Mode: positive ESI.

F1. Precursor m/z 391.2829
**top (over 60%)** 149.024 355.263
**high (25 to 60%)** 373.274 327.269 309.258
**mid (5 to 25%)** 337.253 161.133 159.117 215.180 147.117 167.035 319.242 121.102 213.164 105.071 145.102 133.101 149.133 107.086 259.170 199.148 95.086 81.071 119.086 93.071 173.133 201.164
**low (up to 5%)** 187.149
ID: The ion is C24H39O4+. Likely class: Steroids and steroid derivatives. RT = 482 s.
Peak formulas, by exact mass: 81.071 C6H9+; 93.071 C7H9+; 95.086 C7H11+; 105.071 C8H9+; 107.086 C8H11+; 119.086 C9H11+; 121.102 C9H13+; 133.101 C10H13+; 145.102 C11H13+; 147.117 C11H15+; 149.024 C8H5O3+; 149.133 C11H17+; 159.117 C12H15+; 161.133 C12H17+; 167.035 C8H7O4+; 173.133 C13H17+; 187.149 C14H19+; 199.148 C15H19+; 201.164 C15H21+; 213.164 C16H21+; 215.180 C16H23+; 259.170 C17H23O2+; 309.258 C23H33+ (CH6O4 lost); 319.242 C24H31+ (H8O4 lost); 327.269 C23H35O+ (CH2O2 + H2O lost); 337.253 C24H33O+ (3 H2O lost); 355.263 C24H35O2+ (2 H2O lost); 373.274 C24H37O3+ (H2O lost)

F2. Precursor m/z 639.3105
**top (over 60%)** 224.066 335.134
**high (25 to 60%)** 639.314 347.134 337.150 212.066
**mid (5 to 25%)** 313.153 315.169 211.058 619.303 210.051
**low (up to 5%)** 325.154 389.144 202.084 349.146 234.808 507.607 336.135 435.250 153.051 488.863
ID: Not annotated. RT = 483 s

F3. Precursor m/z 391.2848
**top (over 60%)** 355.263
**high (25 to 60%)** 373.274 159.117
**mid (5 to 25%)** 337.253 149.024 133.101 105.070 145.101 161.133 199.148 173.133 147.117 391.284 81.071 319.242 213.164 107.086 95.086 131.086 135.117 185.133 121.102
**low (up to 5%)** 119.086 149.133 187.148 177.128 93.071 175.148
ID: C24H39O4+; most likely C24H38O4 as [M+H]+. No structure assigned. RT = 488 s.
Peak formulas, by exact mass: 81.071 C6H9+; 95.086 C7H11+; 105.070 C8H9+; 107.086 C8H11+; 119.086 C9H11+; 121.102 C9H13+; 131.086 C10H11+; 133.101 C10H13+; 135.117 C10H15+; 145.101 C11H13+; 147.117 C11H15+; 149.024 C8H5O3+; 159.117 C12H15+; 161.133 C12H17+; 173.133 C13H17+; 185.133 C14H17+; 199.148 C15H19+; 213.164 C16H21+; 319.242 C24H31+ (H8O4 lost); 337.253 C24H33O+ (3 H2O lost); 355.263 C24H35O2+ (2 H2O lost); 373.274 C24H37O3+ (H2O lost); 391.284 precursor
Chance of each structure for C24H38O4 [M+H]+: 0.09 CC(CCC(=O)O)C1CCC2C3CC(=O)C4CC(O)CCC4(C)C3CCC12C; 0.05 3beta,7beta-Dihydroxychol-5-en-24-oic Acid, CC(CCC(=O)O)C1CCC2C3C(O)C=C4CC(O)CCC4(C)C3CCC12C; 0.86 something else

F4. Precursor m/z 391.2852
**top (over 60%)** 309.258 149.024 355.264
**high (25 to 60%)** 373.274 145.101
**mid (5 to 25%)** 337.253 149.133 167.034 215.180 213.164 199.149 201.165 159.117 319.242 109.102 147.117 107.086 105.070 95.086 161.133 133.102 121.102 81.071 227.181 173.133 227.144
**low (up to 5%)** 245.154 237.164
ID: C24H38O4, seen as [M+H]+. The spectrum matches 12-Ketolithocholic acid, C12CCC3CC(O)CCC3(C)C1CC(=O)C1(C)C(C(C)CCC(=O)O)CCC21 (MSI level 2). Belongs to Lipids and lipid-like molecules > Steroids and steroid derivatives. RT = 501 s.
Peak formulas, by exact mass: 81.071 C6H9+; 95.086 C7H11+; 105.070 C8H9+; 107.086 C8H11+; 109.102 C8H13+; 121.102 C9H13+; 133.102 C10H13+; 145.101 C11H13+; 147.117 C11H15+; 149.024 C8H5O3+; 149.133 C11H17+; 159.117 C12H15+; 161.133 C12H17+; 167.034 C8H7O4+; 173.133 C13H17+; 199.149 C15H19+; 201.165 C15H21+; 213.164 C16H21+; 215.180 C16H23+; 227.181 C17H23+; 245.154 C16H21O2+; 309.258 C23H33+ (CH6O4 lost); 319.242 C24H31+ (H8O4 lost); 337.253 C24H33O+ (3 H2O lost); 355.264 C24H35O2+ (2 H2O lost); 373.274 C24H37O3+ (H2O lost)

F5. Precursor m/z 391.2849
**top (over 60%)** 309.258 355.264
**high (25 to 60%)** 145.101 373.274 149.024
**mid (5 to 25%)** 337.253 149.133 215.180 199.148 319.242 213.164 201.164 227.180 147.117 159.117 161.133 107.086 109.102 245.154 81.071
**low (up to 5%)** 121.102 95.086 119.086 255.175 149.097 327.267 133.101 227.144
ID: Neutral formula C24H38O4 ([M+H]+); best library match 12-Ketolithocholic acid, SMILES CC(CCC(=O)O)C1CCC2C3CCC4CC(O)CCC4(C)C3CC(=O)C12C. Stereochemistry is not determined. RT = 506 s.
Peak formulas, by exact mass: 81.071 C6H9+; 95.086 C7H11+; 107.086 C8H11+; 109.102 C8H13+; 119.086 C9H11+; 121.102 C9H13+; 133.101 C10H13+; 145.101 C11H13+; 147.117 C11H15+; 149.133 C11H17+; 159.117 C12H15+; 161.133 C12H17+; 199.148 C15H19+; 201.164 C15H21+; 213.164 C16H21+; 215.180 C16H23+; 227.180 C17H23+; 245.154 C16H21O2+; 309.258 C23H33+ (CH6O4 lost); 319.242 C24H31+ (H8O4 lost); 337.253 C24H33O+ (3 H2O lost); 355.264 C24H35O2+ (2 H2O lost); 373.274 C24H37O3+ (H2O lost)

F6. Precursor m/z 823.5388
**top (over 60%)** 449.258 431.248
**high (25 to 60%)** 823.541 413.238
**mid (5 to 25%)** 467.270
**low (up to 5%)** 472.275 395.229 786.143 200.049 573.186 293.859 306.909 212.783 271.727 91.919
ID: Unassigned. RT = 536 s

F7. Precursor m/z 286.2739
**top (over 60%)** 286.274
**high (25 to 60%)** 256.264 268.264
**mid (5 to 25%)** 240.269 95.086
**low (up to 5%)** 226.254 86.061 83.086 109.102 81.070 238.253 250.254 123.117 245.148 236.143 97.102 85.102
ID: C17H36NO2+; most likely C17H35NO2 as [M+H]+. No structure assigned. RT = 538 s.
Peak formulas, by exact mass: 81.070 C6H9+; 83.086 C6H11+; 86.061 C4H8NO+; 95.086 C7H11+; 97.102 C7H13+; 109.102 C8H13+; 123.117 C9H15+; 226.254 C15H32N+ (C2H4O2 lost); 238.253 C16H32N+ (CH4O2 lost); 240.269 C16H34N+ (CH2O2 lost); 250.254 C17H32N+ (2 H2O lost); 256.264 C16H34NO+ (CH2O lost); 268.264 C17H34NO+ (H2O lost); 286.274 precursor
Chance of each structure for C17H35NO2 [M+H]+: 0.16 3-dehydro-15-methylhexadecasphinganine, CC(C)CCCCCCCCCCCC(=O)C(N)CO; 0.07 2-amino-1-hydroxyheptadecan-3-one, CCCCCCCCCCCCCCC(=O)C(N)CO; 0.77 something else

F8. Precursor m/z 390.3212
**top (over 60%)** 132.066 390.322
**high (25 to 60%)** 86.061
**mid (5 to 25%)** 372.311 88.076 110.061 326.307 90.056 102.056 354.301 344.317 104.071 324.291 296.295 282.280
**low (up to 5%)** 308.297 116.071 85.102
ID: C21H44NO5+; most likely C21H43NO5 as [M+H]+. No structure assigned. RT = 541 s.
Peak formulas, by exact mass: 86.061 C4H8NO+; 88.076 C4H10NO+; 90.056 C3H8NO2+; 102.056 C4H8NO2+; 104.071 C4H10NO2+; 110.061 C6H8NO+; 116.071 C5H10NO2+; 132.066 C5H10NO3+; 282.280 C18H36NO+; 296.295 C19H38NO+ (C2H6O4 lost); 308.297 C20H38NO+ (CH6O4 lost); 324.291 C20H38NO2+ (CH6O3 lost); 326.307 C20H40NO2+ (CH2O2 + H2O lost); 344.317 C20H42NO3+ (CH2O2 lost); 354.301 C21H40NO3+ (2 H2O lost); 372.311 C21H42NO4+ (H2O lost); 390.322 precursor
Chance of each structure for C21H43NO5 [M+H]+: 0.18 CCCCCCCCCCCCCCC(O)C(O)C(CO)NC(C)C(=O)O (in silico); 0.82 something else

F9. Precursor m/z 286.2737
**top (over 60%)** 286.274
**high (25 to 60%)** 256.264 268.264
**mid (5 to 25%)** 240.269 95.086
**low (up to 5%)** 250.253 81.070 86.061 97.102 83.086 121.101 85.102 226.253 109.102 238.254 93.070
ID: The ion is C17H36NO2+. RT = 543 s.
Peak formulas, by exact mass: 81.070 C6H9+; 83.086 C6H11+; 85.102 C6H13+; 86.061 C4H8NO+; 95.086 C7H11+; 97.102 C7H13+; 109.102 C8H13+; 121.101 C9H13+; 226.253 C15H32N+ (C2H4O2 lost); 238.254 C16H32N+ (CH4O2 lost); 240.269 C16H34N+ (CH2O2 lost); 250.253 C17H32N+ (2 H2O lost); 256.264 C16H34NO+ (CH2O lost); 268.264 C17H34NO+ (H2O lost); 286.274 precursor

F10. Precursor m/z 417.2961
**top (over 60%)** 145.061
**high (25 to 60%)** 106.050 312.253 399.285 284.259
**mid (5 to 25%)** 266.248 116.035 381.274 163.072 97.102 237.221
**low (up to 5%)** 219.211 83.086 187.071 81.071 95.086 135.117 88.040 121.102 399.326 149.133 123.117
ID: C21H41N2O6+; most likely C21H40N2O6 as [M+H]+. No structure assigned. Likely class: Carboxylic acids and derivatives. RT = 551 s.
Peak formulas, by exact mass: 81.071 C6H9+; 83.086 C6H11+; 95.086 C7H11+; 97.102 C7H13+; 106.050 C3H8NO3+; 116.035 C4H6NO3+; 145.061 C5H9N2O3+; 163.072 C5H11N2O4+; 187.071 C7H11N2O4+; 219.211 C16H27+; 237.221 C16H29O+; 266.248 C17H32NO+; 284.259 C17H34NO2+; 312.253 C18H34NO3+; 381.274 C21H37N2O4+ (2 H2O lost)
Chance of each structure for C21H40N2O6 [M+H]+: 0.15 CCCCCCCCCCCCCC(O)CC(=O)NCC(=O)NC(CO)C(=O)O (in silico); 0.06 CC(C)CCCCCCCCCCC(O)CC(=O)NCC(=O)NC(CO)C(=O)O (in silico); 0.79 something else

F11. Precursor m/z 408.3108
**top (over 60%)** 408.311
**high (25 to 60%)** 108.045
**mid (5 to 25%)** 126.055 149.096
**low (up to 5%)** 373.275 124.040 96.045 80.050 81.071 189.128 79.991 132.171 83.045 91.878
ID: The ion is C24H42NO4+. RT = 553 s.
Peak formulas, by exact mass: 108.045 C6H6NO+; 126.055 C6H8NO2+; 149.096 C10H13O+; 373.275 C24H37O3+ (H2O + NH3 lost); 408.311 precursor

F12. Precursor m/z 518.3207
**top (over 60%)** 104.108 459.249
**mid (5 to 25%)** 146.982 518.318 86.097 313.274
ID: Lipid LPC 16:0 (C24H50NO7P, [M+Na]+), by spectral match. Branching and the place of the chain on the backbone are not determined. Class: lysophosphatidylcholine. RT = 563 s.
Peak formulas, by exact mass: 86.097 C5H12N+; 104.108 C5H14NO+; 146.982 C2H5NaO4P+; 313.274 C19H37O3+; 459.249 C21H41NaO7P+ (C3H9N lost); 518.318 precursor

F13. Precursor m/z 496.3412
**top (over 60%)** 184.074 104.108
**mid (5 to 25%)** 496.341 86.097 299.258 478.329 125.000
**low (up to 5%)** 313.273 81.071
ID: lysophosphatidylcholine; LPC 16:0; C24H50NO7P; [M+H]+. The spectrum gives chain length, not branching or attachment site. RT = 569 s.
Peak formulas, by exact mass: 86.097 C5H12N+; 104.108 C5H14NO+; 125.000 C2H6O4P+; 184.074 C5H15NO4P+; 299.258 C18H35O3+; 478.329 C24H49NO6P+ (H2O lost); 496.341 precursor

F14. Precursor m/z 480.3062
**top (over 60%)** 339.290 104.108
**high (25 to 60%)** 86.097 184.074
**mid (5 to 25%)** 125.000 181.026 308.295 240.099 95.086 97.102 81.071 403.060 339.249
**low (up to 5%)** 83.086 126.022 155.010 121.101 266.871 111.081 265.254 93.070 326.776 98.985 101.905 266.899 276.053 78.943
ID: The ion is C23H47NO7P+. Likely class: Glycerophospholipids. RT = 570 s.
Peak formulas, by exact mass: 81.071 C6H9+; 83.086 C6H11+; 86.097 C5H12N+; 95.086 C7H11+; 97.102 C7H13+; 104.108 C5H14NO+; 125.000 C2H6O4P+; 181.026 C5H10O5P+; 184.074 C5H15NO4P+; 240.099 C8H19NO5P+; 308.295 C20H38NO+; 339.290 C21H39O3+

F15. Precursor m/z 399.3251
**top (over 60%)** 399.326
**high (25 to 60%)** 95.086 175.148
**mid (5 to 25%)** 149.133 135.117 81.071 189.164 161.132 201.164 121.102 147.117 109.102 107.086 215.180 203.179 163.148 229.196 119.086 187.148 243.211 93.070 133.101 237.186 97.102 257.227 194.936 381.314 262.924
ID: Level 3: related to the [M+H-2H2O]+ ion of ChenoDeoxyCholic acid, CC(CCC(=O)O)C1CCC2C3C(O)CC4CC(O)CCC4(C)C3CCC12C, with +C3H6 (+42.0470 Da). Ion formula C27H43O2+. Treat the relationship as a lead only. RT = 573 s.
Peak formulas, by exact mass: 81.071 C6H9+; 93.070 C7H9+; 95.086 C7H11+; 97.102 C7H13+; 107.086 C8H11+; 109.102 C8H13+; 119.086 C9H11+; 121.102 C9H13+; 133.101 C10H13+; 135.117 C10H15+; 147.117 C11H15+; 149.133 C11H17+; 161.132 C12H17+; 163.148 C12H19+; 175.148 C13H19+; 187.148 C14H19+; 189.164 C14H21+; 201.164 C15H21+; 203.179 C15H23+; 215.180 C16H23+; 229.196 C17H25+; 237.186 C15H25O2+; 243.211 C18H27+; 257.227 C19H29+; 399.326 precursor

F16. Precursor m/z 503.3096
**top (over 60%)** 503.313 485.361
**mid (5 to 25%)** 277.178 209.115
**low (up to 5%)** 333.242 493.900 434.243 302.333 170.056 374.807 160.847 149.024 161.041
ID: Not annotated. RT = 577 s

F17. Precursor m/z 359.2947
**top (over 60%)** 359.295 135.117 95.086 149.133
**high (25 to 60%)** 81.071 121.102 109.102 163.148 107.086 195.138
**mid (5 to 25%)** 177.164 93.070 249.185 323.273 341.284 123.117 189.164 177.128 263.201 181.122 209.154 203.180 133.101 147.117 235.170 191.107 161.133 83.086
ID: C24H40O3, seen as [M+H-H2O]+. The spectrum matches Lithocholic acid, CC(CCC(=O)O)C1CCC2C3CCC4CC(O)CCC4(C)C3CCC12C (MSI level 2). RT = 590 s.
Peak formulas, by exact mass: 81.071 C6H9+; 83.086 C6H11+; 93.070 C7H9+; 95.086 C7H11+; 107.086 C8H11+; 109.102 C8H13+; 121.102 C9H13+; 123.117 C9H15+; 133.101 C10H13+; 135.117 C10H15+; 147.117 C11H15+; 149.133 C11H17+; 161.133 C12H17+; 163.148 C12H19+; 177.128 C12H17O+; 177.164 C13H21+; 181.122 C11H17O2+; 189.164 C14H21+; 195.138 C12H19O2+; 203.180 C15H23+; 209.154 C13H21O2+; 235.170 C15H23O2+; 249.185 C16H25O2+; 263.201 C17H27O2+ (C7H12 lost); 323.273 C24H35+ (2 H2O lost); 341.284 C24H37O+ (H2O lost); 359.295 precursor

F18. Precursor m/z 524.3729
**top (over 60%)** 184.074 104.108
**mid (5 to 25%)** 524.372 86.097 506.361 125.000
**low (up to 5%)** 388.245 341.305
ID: [M+H]+ of LPC 18:0, C26H54NO7P (rule-based lipid annotation). RT = 591 s.
Peak formulas, by exact mass: 86.097 C5H12N+; 104.108 C5H14NO+; 125.000 C2H6O4P+; 184.074 C5H15NO4P+; 506.361 C26H53NO6P+ (H2O lost); 524.372 precursor

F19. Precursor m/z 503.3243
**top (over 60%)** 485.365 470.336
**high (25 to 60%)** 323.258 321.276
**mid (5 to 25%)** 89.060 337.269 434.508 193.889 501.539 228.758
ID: No annotation. RT = 593 s

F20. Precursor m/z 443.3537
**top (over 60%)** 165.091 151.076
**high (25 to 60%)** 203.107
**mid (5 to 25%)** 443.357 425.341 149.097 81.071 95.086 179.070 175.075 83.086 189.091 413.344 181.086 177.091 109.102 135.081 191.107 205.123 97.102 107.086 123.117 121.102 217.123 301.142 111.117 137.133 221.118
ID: The ion is C29H47O3+. Likely class: Prenol lipids. RT = 593 s.
Peak formulas, by exact mass: 81.071 C6H9+; 83.086 C6H11+; 95.086 C7H11+; 97.102 C7H13+; 107.086 C8H11+; 109.102 C8H13+; 111.117 C8H15+; 121.102 C9H13+; 123.117 C9H15+; 135.081 C9H11O+; 137.133 C10H17+; 149.097 C10H13O+; 151.076 C9H11O2+; 165.091 C10H13O2+; 175.075 C11H11O2+; 177.091 C11H13O2+; 179.070 C10H11O3+; 181.086 C10H13O3+; 189.091 C12H13O2+; 191.107 C12H15O2+; 203.107 C13H15O2+; 205.123 C13H17O2+; 217.123 C14H17O2+; 221.118 C13H17O3+; 413.344 C28H45O2+ (CH2O lost); 425.341 C29H45O2+ (H2O lost); 443.357 precursor

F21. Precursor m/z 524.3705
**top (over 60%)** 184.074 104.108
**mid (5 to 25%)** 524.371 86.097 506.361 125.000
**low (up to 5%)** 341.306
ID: Fragments are those of a lysophosphatidylcholine. Mass fits LPC 18:0, C26H54NO7P, as [M+H]+. RT = 595 s.
Peak formulas, by exact mass: 86.097 C5H12N+; 104.108 C5H14NO+; 125.000 C2H6O4P+; 184.074 C5H15NO4P+; 506.361 C26H53NO6P+ (H2O lost); 524.371 precursor

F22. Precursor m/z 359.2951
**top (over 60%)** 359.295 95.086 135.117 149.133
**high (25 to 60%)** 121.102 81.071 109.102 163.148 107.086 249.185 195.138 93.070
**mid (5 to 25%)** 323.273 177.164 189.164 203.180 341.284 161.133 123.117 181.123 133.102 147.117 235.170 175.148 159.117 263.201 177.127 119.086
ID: Lithocholic acid, C24H40O3, [M+H-H2O]+, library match (level 2). SMILES CC(CCC(=O)O)C1CCC2C3CCC4CC(O)CCC4(C)C3CCC12C. RT = 595 s.
Peak formulas, by exact mass: 81.071 C6H9+; 93.070 C7H9+; 95.086 C7H11+; 107.086 C8H11+; 109.102 C8H13+; 119.086 C9H11+; 121.102 C9H13+; 123.117 C9H15+; 133.102 C10H13+; 135.117 C10H15+; 147.117 C11H15+; 149.133 C11H17+; 159.117 C12H15+; 161.133 C12H17+; 163.148 C12H19+; 175.148 C13H19+; 177.127 C12H17O+; 177.164 C13H21+; 181.123 C11H17O2+; 189.164 C14H21+; 195.138 C12H19O2+; 203.180 C15H23+; 235.170 C15H23O2+; 249.185 C16H25O2+; 263.201 C17H27O2+ (C7H12 lost); 341.284 C24H37O+ (H2O lost); 359.295 precursor

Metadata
Organism: Mus musculus
MS platform: Q Exactive
Sample: material: feces; health: healthy; extract: methanol-water (4:1); time: day 82; method: C18 reverse phase, positive ESI, Q Exactive; treatment: iron-deficient diet
Data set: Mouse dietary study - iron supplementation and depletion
